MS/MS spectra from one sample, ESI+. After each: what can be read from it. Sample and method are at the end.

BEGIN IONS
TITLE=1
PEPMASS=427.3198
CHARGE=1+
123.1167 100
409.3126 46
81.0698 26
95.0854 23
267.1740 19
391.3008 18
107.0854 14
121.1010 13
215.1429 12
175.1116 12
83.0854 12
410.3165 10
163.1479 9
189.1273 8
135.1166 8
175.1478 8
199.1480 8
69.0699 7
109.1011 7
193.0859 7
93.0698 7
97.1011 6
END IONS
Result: The ion is C28H43O3+. Class: Steroids and steroid derivatives. Eluted at 5.7 min.
Possible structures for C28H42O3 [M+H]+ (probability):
  C=C(C=CC(C)C1CCC2C1(C)CCC1C23C=CC2(CC(O)CCC12C)OO3)C(C)C, p=11%
  not listed, p=89%
Annotated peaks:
  m/z 69.0699 C5H9+
  m/z 81.0698 C6H9+
  m/z 83.0854 C6H11+
  m/z 93.0698 C7H9+
  m/z 95.0854 C7H11+
  m/z 97.1011 C7H13+
  m/z 107.0854 C8H11+
  m/z 109.1011 C8H13+
  m/z 123.1167 C9H15+
  m/z 135.1166 C10H15+
  m/z 163.1479 C12H19+
  m/z 175.1116 C12H15O+
  m/z 175.1478 C13H19+
  m/z 189.1273 C13H17O+
  m/z 193.0859 C11H13O3+
  m/z 199.1480 C15H19+
  m/z 215.1429 C15H19O+
  m/z 267.1740 C19H23O+

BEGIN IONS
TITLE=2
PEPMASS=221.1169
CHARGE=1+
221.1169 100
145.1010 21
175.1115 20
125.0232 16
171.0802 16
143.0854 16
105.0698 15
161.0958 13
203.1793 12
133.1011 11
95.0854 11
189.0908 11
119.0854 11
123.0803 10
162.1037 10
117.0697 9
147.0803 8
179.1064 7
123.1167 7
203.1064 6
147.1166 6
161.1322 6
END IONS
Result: Likely formula C13H16O3 ([M+H]+, ion C13H17O3+). Eluted at 5.7 min.
Annotated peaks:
  m/z 95.0854 C7H11+
  m/z 105.0698 C8H9+
  m/z 117.0697 C9H9+
  m/z 119.0854 C9H11+
  m/z 123.0803 C8H11O+ (loss of C5H6O2)
  m/z 123.1167 C9H15+ (loss of C4H2O3)
  m/z 125.0232 C6H5O3+ (loss of C7H12)
  m/z 133.1011 C10H13+ (loss of C3H4O3)
  m/z 143.0854 C11H11+ (loss of C2H6O3)
  m/z 145.1010 C11H13+ (loss of C2H4O3)
  m/z 147.0803 C10H11O+ (loss of C3H6O2)
  m/z 147.1166 C11H15+ (loss of C2H2O3)
  m/z 161.0958 C11H13O+ (loss of C2H4O2)
  m/z 162.1037 C11H14O+•
  m/z 171.0802 C12H11O+ (loss of CH6O2)
  m/z 175.1115 C12H15O+ (loss of CH2O2)
  m/z 179.1064 C11H15O2+ (loss of C2H2O)
  m/z 189.0908 C12H13O2+ (loss of CH4O)
  m/z 203.1064 C13H15O2+ (loss of H2O)
  m/z 221.1169 precursor

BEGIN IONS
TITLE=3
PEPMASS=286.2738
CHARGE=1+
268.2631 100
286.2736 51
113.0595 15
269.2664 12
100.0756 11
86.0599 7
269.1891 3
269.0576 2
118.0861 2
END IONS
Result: Likely formula C17H35NO2 ([M+H]+, ion C17H36NO2+). Eluted at 5.7 min.
Annotated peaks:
  m/z 86.0599 C4H8NO+
  m/z 100.0756 C5H10NO+
  m/z 113.0595 C6H9O2+
  m/z 268.2631 C17H34NO+ (loss of H2O)
  m/z 286.2736 precursor

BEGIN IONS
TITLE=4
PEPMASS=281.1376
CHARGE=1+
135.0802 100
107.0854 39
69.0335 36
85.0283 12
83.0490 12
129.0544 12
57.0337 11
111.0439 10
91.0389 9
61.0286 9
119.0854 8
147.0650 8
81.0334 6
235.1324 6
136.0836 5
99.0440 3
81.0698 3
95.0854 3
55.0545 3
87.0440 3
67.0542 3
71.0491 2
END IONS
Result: The ion is C15H21O5+. Eluted at 5.7 min.
Possible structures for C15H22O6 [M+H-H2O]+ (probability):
  Cc1ccc(C2OC(CO)C(O)C(C(O)CO)O2)cc1C, p=27%
  Cc1ccc(C2OCC(O)C(C(O)C(O)CO)O2)cc1C, p=9%
  Cc1ccc(C2OCC(O)C(C(O)C(O)CO)O2)c(C)c1, p=7%
  not listed, p=57%
Annotated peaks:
  m/z 57.0337 C3H5O+
  m/z 61.0286 C2H5O2+
  m/z 69.0335 C4H5O+
  m/z 81.0334 C5H5O+
  m/z 83.0490 C5H7O+
  m/z 85.0283 C4H5O2+
  m/z 91.0389 C3H7O3+
  m/z 107.0854 C8H11+
  m/z 111.0439 C6H7O2+
  m/z 119.0854 C9H11+
  m/z 129.0544 C6H9O3+
  m/z 135.0802 C9H11O+
  m/z 147.0650 C6H11O4+
  m/z 235.1324 C14H19O3+ (loss of CH2O2)

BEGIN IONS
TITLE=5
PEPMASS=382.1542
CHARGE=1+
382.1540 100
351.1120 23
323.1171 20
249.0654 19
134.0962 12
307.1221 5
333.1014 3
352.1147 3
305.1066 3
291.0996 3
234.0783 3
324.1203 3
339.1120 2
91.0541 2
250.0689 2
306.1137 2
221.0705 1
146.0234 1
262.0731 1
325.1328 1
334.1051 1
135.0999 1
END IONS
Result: Level 3: C24H19N3O2 | [M+H]+ | Benzomalvin-A or isomer | c1ccc2c(=O)n3c(nc2c1)C(Cc1ccccc1)N(C)C(=O)c1ccccc1-3. Compound class: Organoheterocyclic compounds / Pyrimidodiazepines. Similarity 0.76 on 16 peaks. Eluted at 5.8 min.
Annotated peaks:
  m/z 134.0962 C9H12N+
  m/z 221.0705 C14H9N2O+
  m/z 234.0783 C15H10N2O+•
  m/z 249.0654 C15H9N2O2+
  m/z 291.0996 C17H13N3O2+•
  m/z 305.1066 C22H13N2+ (loss of C2H7NO2)
  m/z 307.1221 C22H15N2+ (loss of C2H5NO2)
  m/z 323.1171 C22H15N2O+ (loss of C2H5NO)
  m/z 333.1014 C23H13N2O+ (loss of CH7NO)
  m/z 351.1120 C23H15N2O2+ (loss of CH5N)
  m/z 382.1540 precursor

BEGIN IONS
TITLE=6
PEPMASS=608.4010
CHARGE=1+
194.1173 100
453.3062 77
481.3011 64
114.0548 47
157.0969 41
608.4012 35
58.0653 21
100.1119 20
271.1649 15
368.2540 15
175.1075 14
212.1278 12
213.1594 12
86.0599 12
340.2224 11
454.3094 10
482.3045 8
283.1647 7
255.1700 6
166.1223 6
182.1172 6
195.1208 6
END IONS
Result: Likely formula C31H53N5O7 ([M+H]+, ion C31H54N5O7+). Class: Peptidomimetics. Eluted at 5.8 min.
Possible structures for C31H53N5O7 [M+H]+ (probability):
  CCC(C)C1NC(=O)C2CCCN2C(=O)C(C(C)CC)OC(=O)CCNC(=O)C(C)N(C)C(=O)C(C(C)CC)N(C)C1=O, p=7%
  CCC(C)C1N=C(O)C2CCCN2C(=O)C(CC(C)C)OC(=O)CCN=C(O)C(C)N(C)C(=O)C(C(C)CC)N(C)C1=O, p=6%
  not listed, p=87%
Annotated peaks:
  m/z 58.0653 C3H8N+
  m/z 86.0599 C4H8NO+
  m/z 100.1119 C6H14N+
  m/z 114.0548 C5H8NO2+
  m/z 157.0969 C7H13N2O2+
  m/z 166.1223 C10H16NO+
  m/z 175.1075 C7H15N2O3+
  m/z 182.1172 C10H16NO2+
  m/z 194.1173 C11H16NO2+
  m/z 212.1278 C11H18NO3+
  m/z 213.1594 C11H21N2O2+
  m/z 255.1700 C13H23N2O3+
  m/z 271.1649 C13H23N2O4+
  m/z 283.1647 C14H23N2O4+
  m/z 340.2224 C17H30N3O4+
  m/z 368.2540 C19H34N3O4+
  m/z 453.3062 C23H41N4O5+
  m/z 481.3011 C24H41N4O6+
  m/z 608.4012 precursor

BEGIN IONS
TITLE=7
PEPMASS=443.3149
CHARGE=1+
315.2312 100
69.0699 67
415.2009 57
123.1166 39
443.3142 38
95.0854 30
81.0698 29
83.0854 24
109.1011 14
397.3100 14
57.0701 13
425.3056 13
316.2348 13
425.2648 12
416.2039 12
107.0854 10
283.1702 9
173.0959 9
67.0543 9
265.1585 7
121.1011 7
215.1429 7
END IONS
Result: The ion is C28H43O4+. Eluted at 5.8 min.
Annotated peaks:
  m/z 57.0701 C4H9+
  m/z 67.0543 C5H7+
  m/z 69.0699 C5H9+
  m/z 81.0698 C6H9+
  m/z 83.0854 C6H11+
  m/z 95.0854 C7H11+
  m/z 107.0854 C8H11+
  m/z 109.1011 C8H13+
  m/z 123.1166 C9H15+
  m/z 173.0959 C12H13O+
  m/z 215.1429 C15H19O+
  m/z 315.2312 C21H31O2+
  m/z 397.3100 C27H41O2+ (loss of CH2O2)
  m/z 425.3056 C28H41O3+ (loss of H2O)
  m/z 443.3142 precursor

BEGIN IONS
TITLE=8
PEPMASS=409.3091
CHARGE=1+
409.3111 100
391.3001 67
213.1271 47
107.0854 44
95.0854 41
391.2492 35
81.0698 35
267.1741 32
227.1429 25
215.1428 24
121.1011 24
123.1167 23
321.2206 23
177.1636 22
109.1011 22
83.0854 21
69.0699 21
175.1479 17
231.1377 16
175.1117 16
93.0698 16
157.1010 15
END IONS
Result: Tentative composition C28H41O2+. Eluted at 5.8 min.
Annotated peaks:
  m/z 69.0699 C5H9+
  m/z 81.0698 C6H9+
  m/z 83.0854 C6H11+
  m/z 93.0698 C7H9+
  m/z 95.0854 C7H11+
  m/z 107.0854 C8H11+
  m/z 109.1011 C8H13+
  m/z 123.1167 C9H15+
  m/z 157.1010 C12H13+
  m/z 175.1117 C12H15O+
  m/z 175.1479 C13H19+
  m/z 177.1636 C13H21+
  m/z 213.1271 C15H17O+
  m/z 215.1428 C15H19O+
  m/z 227.1429 C16H19O+
  m/z 231.1377 C15H19O2+
  m/z 267.1741 C19H23O+
  m/z 321.2206 C23H29O+ (loss of C5H12O)
  m/z 391.3001 C28H39O+ (loss of H2O)
  m/z 409.3111 precursor

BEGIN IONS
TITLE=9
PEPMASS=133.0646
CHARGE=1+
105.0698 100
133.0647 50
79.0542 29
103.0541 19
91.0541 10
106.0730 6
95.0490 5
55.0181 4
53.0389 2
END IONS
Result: The ion is C9H9O+. Eluted at 5.8 min.
Annotated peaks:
  m/z 55.0181 C3H3O+ (loss of C6H6)
  m/z 79.0542 C6H7+ (loss of C3H2O)
  m/z 91.0541 C7H7+ (loss of C2H2O)
  m/z 95.0490 C6H7O+ (loss of C3H2)
  m/z 103.0541 C8H7+ (loss of CH2O)
  m/z 105.0698 C8H9+ (loss of CO)
  m/z 133.0647 precursor

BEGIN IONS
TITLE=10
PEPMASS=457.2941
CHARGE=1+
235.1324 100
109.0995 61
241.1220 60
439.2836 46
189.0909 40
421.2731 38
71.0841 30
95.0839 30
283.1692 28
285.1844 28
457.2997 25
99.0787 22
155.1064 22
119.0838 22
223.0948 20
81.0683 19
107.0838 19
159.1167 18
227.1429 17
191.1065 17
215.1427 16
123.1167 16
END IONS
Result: The ion is C28H41O5+. Eluted at 5.9 min.
Annotated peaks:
  m/z 123.1167 C9H15+
  m/z 155.1064 C9H15O2+
  m/z 159.1167 C12H15+
  m/z 189.0909 C12H13O2+
  m/z 191.1065 C12H15O2+
  m/z 215.1427 C15H19O+
  m/z 227.1429 C16H19O+
  m/z 235.1324 C14H19O3+
  m/z 241.1220 C16H17O2+
  m/z 283.1692 C19H23O2+
  m/z 285.1844 C19H25O2+
  m/z 421.2731 C28H37O3+ (loss of 2 H2O)
  m/z 439.2836 C28H39O4+ (loss of H2O)
  m/z 457.2997 precursor

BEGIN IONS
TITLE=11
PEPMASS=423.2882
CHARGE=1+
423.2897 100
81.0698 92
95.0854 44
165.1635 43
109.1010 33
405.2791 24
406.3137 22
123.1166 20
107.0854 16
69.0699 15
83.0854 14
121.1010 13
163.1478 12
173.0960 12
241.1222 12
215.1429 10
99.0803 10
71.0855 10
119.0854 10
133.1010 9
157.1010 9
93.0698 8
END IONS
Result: The ion is C28H39O3+. Eluted at 5.9 min.
Annotated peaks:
  m/z 69.0699 C5H9+
  m/z 71.0855 C5H11+
  m/z 81.0698 C6H9+
  m/z 83.0854 C6H11+
  m/z 93.0698 C7H9+
  m/z 95.0854 C7H11+
  m/z 99.0803 C6H11O+
  m/z 107.0854 C8H11+
  m/z 109.1010 C8H13+
  m/z 119.0854 C9H11+
  m/z 123.1166 C9H15+
  m/z 133.1010 C10H13+
  m/z 157.1010 C12H13+
  m/z 163.1478 C12H19+
  m/z 165.1635 C12H21+
  m/z 173.0960 C12H13O+
  m/z 215.1429 C15H19O+
  m/z 241.1222 C16H17O2+
  m/z 405.2791 C28H37O2+ (loss of H2O)
  m/z 423.2897 precursor

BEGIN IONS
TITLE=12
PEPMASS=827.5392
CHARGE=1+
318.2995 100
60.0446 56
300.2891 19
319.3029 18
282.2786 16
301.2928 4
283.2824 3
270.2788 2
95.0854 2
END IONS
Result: Not annotated. Eluted at 5.9 min.

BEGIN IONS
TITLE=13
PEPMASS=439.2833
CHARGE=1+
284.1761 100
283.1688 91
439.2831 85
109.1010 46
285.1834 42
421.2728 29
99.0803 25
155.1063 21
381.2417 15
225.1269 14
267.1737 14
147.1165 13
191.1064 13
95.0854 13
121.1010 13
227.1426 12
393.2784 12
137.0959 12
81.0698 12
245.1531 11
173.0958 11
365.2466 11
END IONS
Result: The ion is C28H39O4+. Eluted at 5.9 min.
Annotated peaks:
  m/z 81.0698 C6H9+
  m/z 95.0854 C7H11+
  m/z 99.0803 C6H11O+
  m/z 109.1010 C8H13+
  m/z 137.0959 C9H13O+
  m/z 147.1165 C11H15+
  m/z 155.1063 C9H15O2+
  m/z 173.0958 C12H13O+
  m/z 191.1064 C12H15O2+
  m/z 225.1269 C16H17O+
  m/z 227.1426 C16H19O+
  m/z 245.1531 C16H21O2+
  m/z 267.1737 C19H23O+
  m/z 283.1688 C19H23O2+
  m/z 284.1761 C19H24O2+•
  m/z 365.2466 C25H33O2+ (loss of C3H6O2)
  m/z 381.2417 C25H33O3+ (loss of C3H6O)
  m/z 393.2784 C27H37O2+ (loss of CH2O2)
  m/z 421.2728 C28H37O3+ (loss of H2O)
  m/z 439.2831 precursor

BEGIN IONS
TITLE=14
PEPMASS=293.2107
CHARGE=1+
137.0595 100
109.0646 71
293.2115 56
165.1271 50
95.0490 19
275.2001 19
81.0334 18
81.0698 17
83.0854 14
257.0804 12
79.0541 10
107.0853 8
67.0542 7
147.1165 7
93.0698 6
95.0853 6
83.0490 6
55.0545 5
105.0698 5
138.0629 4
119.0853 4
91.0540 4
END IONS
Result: The ion is C18H29O3+. Eluted at 5.9 min.
Annotated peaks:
  m/z 55.0545 C4H7+
  m/z 67.0542 C5H7+
  m/z 79.0541 C6H7+
  m/z 81.0334 C5H5O+
  m/z 81.0698 C6H9+
  m/z 83.0490 C5H7O+
  m/z 83.0854 C6H11+
  m/z 91.0540 C7H7+
  m/z 93.0698 C7H9+
  m/z 95.0490 C6H7O+
  m/z 95.0853 C7H11+
  m/z 105.0698 C8H9+
  m/z 107.0853 C8H11+
  m/z 109.0646 C7H9O+
  m/z 119.0853 C9H11+
  m/z 137.0595 C8H9O2+
  m/z 147.1165 C11H15+
  m/z 165.1271 C11H17O+
  m/z 275.2001 C18H27O2+ (loss of H2O)
  m/z 293.2115 precursor

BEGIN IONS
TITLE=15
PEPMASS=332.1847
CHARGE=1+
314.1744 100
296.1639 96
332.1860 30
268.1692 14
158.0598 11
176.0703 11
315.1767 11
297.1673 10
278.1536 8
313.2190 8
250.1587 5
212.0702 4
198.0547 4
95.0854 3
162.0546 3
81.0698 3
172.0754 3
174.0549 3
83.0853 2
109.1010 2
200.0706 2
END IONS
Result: The ion is C19H26NO4+. Eluted at 5.9 min.
Annotated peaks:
  m/z 158.0598 C10H8NO+
  m/z 176.0703 C10H10NO2+
  m/z 250.1587 C18H20N+ (loss of CH6O4)
  m/z 268.1692 C18H22NO+ (loss of CH2O2 + H2O)
  m/z 278.1536 C19H20NO+ (loss of 3 H2O)
  m/z 296.1639 C19H22NO2+ (loss of 2 H2O)
  m/z 314.1744 C19H24NO3+ (loss of H2O)
  m/z 332.1860 precursor

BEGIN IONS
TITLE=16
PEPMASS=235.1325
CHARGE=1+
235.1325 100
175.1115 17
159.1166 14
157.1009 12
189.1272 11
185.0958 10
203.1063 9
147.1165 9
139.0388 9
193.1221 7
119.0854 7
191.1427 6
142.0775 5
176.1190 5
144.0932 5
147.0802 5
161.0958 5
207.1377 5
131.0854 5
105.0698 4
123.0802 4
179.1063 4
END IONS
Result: The ion is C14H19O3+. Class: Pyrans. Eluted at 5.9 min.
Annotated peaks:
  m/z 105.0698 C8H9+
  m/z 119.0854 C9H11+
  m/z 123.0802 C8H11O+
  m/z 131.0854 C10H11+
  m/z 139.0388 C7H7O3+ (loss of C7H12)
  m/z 142.0775 C11H10+•
  m/z 144.0932 C11H12+•
  m/z 147.0802 C10H11O+ (loss of C4H8O2)
  m/z 147.1165 C11H15+ (loss of C3H4O3)
  m/z 157.1009 C12H13+ (loss of C2H6O3)
  m/z 159.1166 C12H15+ (loss of C2H4O3)
  m/z 161.0958 C11H13O+ (loss of C3H6O2)
  m/z 175.1115 C12H15O+ (loss of C2H4O2)
  m/z 176.1190 C12H16O+•
  m/z 179.1063 C11H15O2+ (loss of C3H4O)
  m/z 185.0958 C13H13O+ (loss of CH6O2)
  m/z 189.1272 C13H17O+ (loss of CH2O2)
  m/z 191.1427 C13H19O+ (loss of CO2)
  m/z 193.1221 C12H17O2+ (loss of C2H2O)
  m/z 203.1063 C13H15O2+ (loss of CH4O)
  m/z 207.1377 C13H19O2+ (loss of CO)
  m/z 235.1325 precursor

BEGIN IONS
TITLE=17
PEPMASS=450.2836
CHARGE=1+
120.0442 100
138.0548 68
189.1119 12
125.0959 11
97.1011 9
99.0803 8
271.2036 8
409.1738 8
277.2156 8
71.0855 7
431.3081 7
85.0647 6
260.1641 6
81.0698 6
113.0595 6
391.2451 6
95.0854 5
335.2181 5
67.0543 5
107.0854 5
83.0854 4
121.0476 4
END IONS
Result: Likely formula C25H39NO6 ([M+H]+, ion C25H40NO6+). Eluted at 5.9 min.
Annotated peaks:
  m/z 67.0543 C5H7+
  m/z 71.0855 C5H11+
  m/z 81.0698 C6H9+
  m/z 83.0854 C6H11+
  m/z 85.0647 C5H9O+
  m/z 95.0854 C7H11+
  m/z 97.1011 C7H13+
  m/z 99.0803 C6H11O+
  m/z 107.0854 C8H11+
  m/z 113.0595 C6H9O2+
  m/z 120.0442 C7H6NO+
  m/z 125.0959 C8H13O+
  m/z 138.0548 C7H8NO2+
  m/z 189.1119 C9H17O4+
  m/z 260.1641 C16H22NO2+
  m/z 277.2156 C18H29O2+

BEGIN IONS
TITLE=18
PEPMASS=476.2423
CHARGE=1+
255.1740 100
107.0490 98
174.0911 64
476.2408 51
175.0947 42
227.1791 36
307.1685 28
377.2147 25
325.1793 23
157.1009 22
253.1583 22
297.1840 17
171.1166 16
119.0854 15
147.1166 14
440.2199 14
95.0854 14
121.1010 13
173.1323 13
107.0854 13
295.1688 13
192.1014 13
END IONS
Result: The ion is C29H34NO5+. Eluted at 5.9 min.
Annotated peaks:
  m/z 95.0854 C7H11+
  m/z 107.0490 C7H7O+
  m/z 107.0854 C8H11+
  m/z 119.0854 C9H11+
  m/z 147.1166 C11H15+
  m/z 157.1009 C12H13+
  m/z 171.1166 C13H15+
  m/z 173.1323 C13H17+
  m/z 174.0911 C11H12NO+
  m/z 192.1014 C11H14NO2+
  m/z 227.1791 C17H23+
  m/z 253.1583 C18H21O+
  m/z 255.1740 C18H23O+
  m/z 295.1688 C20H23O2+
  m/z 297.1840 C20H25O2+
  m/z 307.1685 C21H23O2+
  m/z 325.1793 C21H25O3+
  m/z 377.2147 C28H27N+•
  m/z 476.2408 precursor

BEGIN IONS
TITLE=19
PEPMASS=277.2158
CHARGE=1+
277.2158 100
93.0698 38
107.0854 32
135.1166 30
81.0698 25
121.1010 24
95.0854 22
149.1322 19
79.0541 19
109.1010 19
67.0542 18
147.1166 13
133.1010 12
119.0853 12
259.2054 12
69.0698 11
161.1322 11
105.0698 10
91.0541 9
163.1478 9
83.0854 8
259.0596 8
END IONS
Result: The ion is C18H29O2+. Eluted at 5.9 min.
Annotated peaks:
  m/z 67.0542 C5H7+
  m/z 69.0698 C5H9+
  m/z 79.0541 C6H7+
  m/z 81.0698 C6H9+
  m/z 83.0854 C6H11+
  m/z 91.0541 C7H7+
  m/z 93.0698 C7H9+
  m/z 95.0854 C7H11+
  m/z 105.0698 C8H9+
  m/z 107.0854 C8H11+
  m/z 109.1010 C8H13+
  m/z 119.0853 C9H11+
  m/z 133.1010 C10H13+
  m/z 135.1166 C10H15+
  m/z 147.1166 C11H15+
  m/z 149.1322 C11H17+
  m/z 161.1322 C12H17+
  m/z 163.1478 C12H19+
  m/z 259.2054 C18H27O+ (loss of H2O)
  m/z 277.2158 precursor

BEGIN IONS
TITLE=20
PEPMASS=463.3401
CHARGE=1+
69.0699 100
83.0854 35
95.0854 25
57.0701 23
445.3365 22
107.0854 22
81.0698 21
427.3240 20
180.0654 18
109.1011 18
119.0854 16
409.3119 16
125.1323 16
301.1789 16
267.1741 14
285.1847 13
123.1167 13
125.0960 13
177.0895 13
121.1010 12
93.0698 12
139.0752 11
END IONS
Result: The ion is C28H47O5+. Eluted at 5.9 min.
Annotated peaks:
  m/z 57.0701 C4H9+
  m/z 69.0699 C5H9+
  m/z 81.0698 C6H9+
  m/z 83.0854 C6H11+
  m/z 93.0698 C7H9+
  m/z 95.0854 C7H11+
  m/z 107.0854 C8H11+
  m/z 109.1011 C8H13+
  m/z 119.0854 C9H11+
  m/z 123.1167 C9H15+
  m/z 125.0960 C8H13O+
  m/z 125.1323 C9H17+
  m/z 139.0752 C8H11O2+

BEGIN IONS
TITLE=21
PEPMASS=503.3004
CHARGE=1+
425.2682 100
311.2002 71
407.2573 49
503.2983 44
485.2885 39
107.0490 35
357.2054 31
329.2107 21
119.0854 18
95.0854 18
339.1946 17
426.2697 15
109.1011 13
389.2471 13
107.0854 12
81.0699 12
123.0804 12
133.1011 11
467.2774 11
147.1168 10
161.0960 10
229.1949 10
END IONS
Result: The ion is C29H43O7+. Eluted at 6.0 min.
Annotated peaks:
  m/z 81.0699 C6H9+
  m/z 95.0854 C7H11+
  m/z 107.0490 C7H7O+
  m/z 107.0854 C8H11+
  m/z 109.1011 C8H13+
  m/z 119.0854 C9H11+
  m/z 123.0804 C8H11O+
  m/z 133.1011 C10H13+
  m/z 147.1168 C11H15+
  m/z 161.0960 C11H13O+
  m/z 229.1949 C17H25+
  m/z 311.2002 C21H27O2+
  m/z 329.2107 C21H29O3+
  m/z 339.1946 C22H27O3+
  m/z 357.2054 C22H29O4+
  m/z 389.2471 C27H33O2+
  m/z 407.2573 C27H35O3+ (loss of C2H8O4)
  m/z 425.2682 C27H37O4+ (loss of C2H6O3)
  m/z 467.2774 C29H39O5+ (loss of 2 H2O)
  m/z 485.2885 C29H41O6+ (loss of H2O)
  m/z 503.2983 precursor

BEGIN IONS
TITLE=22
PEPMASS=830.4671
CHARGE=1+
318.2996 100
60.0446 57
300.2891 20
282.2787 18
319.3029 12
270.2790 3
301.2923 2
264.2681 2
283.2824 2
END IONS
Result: No confident match or formula. Eluted at 6.0 min.

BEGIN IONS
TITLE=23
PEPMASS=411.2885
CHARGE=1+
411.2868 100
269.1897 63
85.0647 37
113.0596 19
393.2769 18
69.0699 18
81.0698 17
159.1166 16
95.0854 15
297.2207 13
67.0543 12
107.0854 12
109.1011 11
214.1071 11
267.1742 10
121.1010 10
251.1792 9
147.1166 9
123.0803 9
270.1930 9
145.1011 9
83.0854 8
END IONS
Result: The ion is C27H39O3+. Class: Steroids and steroid derivatives. Eluted at 6.0 min.
Annotated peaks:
  m/z 67.0543 C5H7+
  m/z 69.0699 C5H9+
  m/z 81.0698 C6H9+
  m/z 83.0854 C6H11+
  m/z 85.0647 C5H9O+
  m/z 95.0854 C7H11+
  m/z 107.0854 C8H11+
  m/z 109.1011 C8H13+
  m/z 113.0596 C6H9O2+
  m/z 123.0803 C8H11O+
  m/z 145.1011 C11H13+
  m/z 147.1166 C11H15+
  m/z 159.1166 C12H15+
  m/z 251.1792 C19H23+
  m/z 267.1742 C19H23O+
  m/z 269.1897 C19H25O+
  m/z 297.2207 C21H29O+
  m/z 411.2868 precursor

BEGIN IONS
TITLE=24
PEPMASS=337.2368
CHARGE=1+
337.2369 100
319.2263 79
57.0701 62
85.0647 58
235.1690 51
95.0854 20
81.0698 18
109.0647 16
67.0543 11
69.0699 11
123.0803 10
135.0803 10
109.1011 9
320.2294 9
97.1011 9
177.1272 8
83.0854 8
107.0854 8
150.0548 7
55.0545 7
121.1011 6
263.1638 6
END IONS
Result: The ion is C20H33O4+. Eluted at 6.0 min.
Annotated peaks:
  m/z 55.0545 C4H7+
  m/z 57.0701 C4H9+
  m/z 67.0543 C5H7+
  m/z 69.0699 C5H9+
  m/z 81.0698 C6H9+
  m/z 83.0854 C6H11+
  m/z 85.0647 C5H9O+
  m/z 95.0854 C7H11+
  m/z 97.1011 C7H13+
  m/z 107.0854 C8H11+
  m/z 109.0647 C7H9O+
  m/z 109.1011 C8H13+
  m/z 123.0803 C8H11O+
  m/z 135.0803 C9H11O+
  m/z 177.1272 C12H17O+
  m/z 235.1690 C15H23O2+
  m/z 263.1638 C16H23O3+ (loss of C4H10O)
  m/z 319.2263 C20H31O3+ (loss of H2O)
  m/z 337.2369 precursor

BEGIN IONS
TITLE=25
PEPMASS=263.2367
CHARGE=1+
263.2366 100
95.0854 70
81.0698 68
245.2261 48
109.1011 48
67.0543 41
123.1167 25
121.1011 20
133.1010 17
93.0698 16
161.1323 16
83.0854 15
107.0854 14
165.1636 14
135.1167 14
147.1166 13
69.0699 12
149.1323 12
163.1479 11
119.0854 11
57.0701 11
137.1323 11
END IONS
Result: The ion is C18H31O+. Class: Fatty Acyls. Eluted at 6.0 min.
Annotated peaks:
  m/z 57.0701 C4H9+
  m/z 67.0543 C5H7+
  m/z 69.0699 C5H9+
  m/z 81.0698 C6H9+
  m/z 83.0854 C6H11+
  m/z 93.0698 C7H9+
  m/z 95.0854 C7H11+
  m/z 107.0854 C8H11+
  m/z 109.1011 C8H13+
  m/z 119.0854 C9H11+
  m/z 123.1167 C9H15+
  m/z 133.1010 C10H13+
  m/z 135.1167 C10H15+
  m/z 137.1323 C10H17+
  m/z 147.1166 C11H15+
  m/z 149.1323 C11H17+
  m/z 161.1323 C12H17+
  m/z 163.1479 C12H19+
  m/z 165.1636 C12H21+ (loss of C6H10O)
  m/z 245.2261 C18H29+ (loss of H2O)
  m/z 263.2366 precursor

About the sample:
Sample origin: Alternaria
Mass spectrometer: Q Exactive
Run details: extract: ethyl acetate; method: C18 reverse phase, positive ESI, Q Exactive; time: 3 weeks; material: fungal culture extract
Study: Chemical and Genetic Fungal Diversity
